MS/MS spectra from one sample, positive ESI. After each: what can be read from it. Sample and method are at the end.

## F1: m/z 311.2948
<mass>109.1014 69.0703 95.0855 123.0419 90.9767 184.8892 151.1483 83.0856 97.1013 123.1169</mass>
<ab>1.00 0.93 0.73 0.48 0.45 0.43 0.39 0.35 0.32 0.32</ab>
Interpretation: Ion formula C20H39O2+; adduct and structure open. It comes off at 382 s.
Peak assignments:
69.0703: C5H9+
83.0856: C6H11+
95.0855: C7H11+
97.1013: C7H13+
109.1014: C8H13+
123.1169: C9H15+
151.1483: C11H19+
Candidates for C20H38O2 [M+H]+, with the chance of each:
oleyl acetate, CCCCCCCCC=CCCCCCCCCOC(C)=O 0.25
Vaccenyl acetate, CCCCCCC=CCCCCCCCCCCOC(C)=O 0.16
none of these 0.59

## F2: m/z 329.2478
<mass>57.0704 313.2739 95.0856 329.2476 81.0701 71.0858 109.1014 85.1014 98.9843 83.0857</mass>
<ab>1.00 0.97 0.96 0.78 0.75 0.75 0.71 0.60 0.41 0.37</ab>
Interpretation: Ion formula C22H33O2+; adduct and structure open. It comes off at 389 s.
Peak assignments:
57.0704: C4H9+
71.0858: C5H11+
81.0701: C6H9+
83.0857: C6H11+
85.1014: C6H13+
95.0856: C7H11+
109.1014: C8H13+
329.2476: C22H33O2+ precursor

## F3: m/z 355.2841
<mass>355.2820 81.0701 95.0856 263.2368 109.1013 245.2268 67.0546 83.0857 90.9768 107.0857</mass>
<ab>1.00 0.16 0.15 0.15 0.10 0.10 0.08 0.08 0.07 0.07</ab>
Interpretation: Level 3: C21H38O4 | [M+H]+ | MG 18:2 or isomer. Double-bond position and branching are not determined. Belongs to monoacylglycerol. It comes off at 374 s.
Peak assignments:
81.0701: C6H9+
83.0857: C6H11+
95.0856: C7H11+
107.0857: C8H11+
109.1013: C8H13+
245.2268: C18H29+
263.2368: C18H31O+ (C3H8O3 lost)
355.2820: C21H39O4+ precursor

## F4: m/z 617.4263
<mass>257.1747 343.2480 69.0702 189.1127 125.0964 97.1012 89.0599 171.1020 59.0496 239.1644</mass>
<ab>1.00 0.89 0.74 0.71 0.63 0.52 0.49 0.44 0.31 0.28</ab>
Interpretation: C33H61O10+; most likely C33H60O10 as [M+H]+. No structure assigned. It comes off at 363 s.
Peak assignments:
59.0496: C3H7O+
69.0702: C5H9+
89.0599: C4H9O2+
97.1012: C7H13+
125.0964: C8H13O+
171.1020: C9H15O3+
189.1127: C9H17O4+
239.1644: C14H23O3+
257.1747: C14H25O4+
343.2480: C19H35O5+

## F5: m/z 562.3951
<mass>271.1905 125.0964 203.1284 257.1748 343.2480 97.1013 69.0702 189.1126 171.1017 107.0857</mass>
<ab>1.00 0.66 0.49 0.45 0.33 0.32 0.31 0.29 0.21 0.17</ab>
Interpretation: C29H56NO9+; most likely C29H52O9 as [M+NH4]+. No structure assigned. Class: Fatty Acyls. It comes off at 366 s.
Peak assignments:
69.0702: C5H9+
97.1013: C7H13+
107.0857: C8H11+
125.0964: C8H13O+
171.1017: C9H15O3+
189.1126: C9H17O4+
203.1284: C10H19O4+
257.1748: C14H25O4+
271.1905: C15H27O4+
343.2480: C19H35O5+

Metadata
Sample origin: Homo sapiens
Acquired on: Q Exactive
Study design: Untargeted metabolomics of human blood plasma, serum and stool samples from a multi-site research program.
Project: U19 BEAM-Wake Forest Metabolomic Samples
Tags: Serum, Plasma, Fecal
Accession: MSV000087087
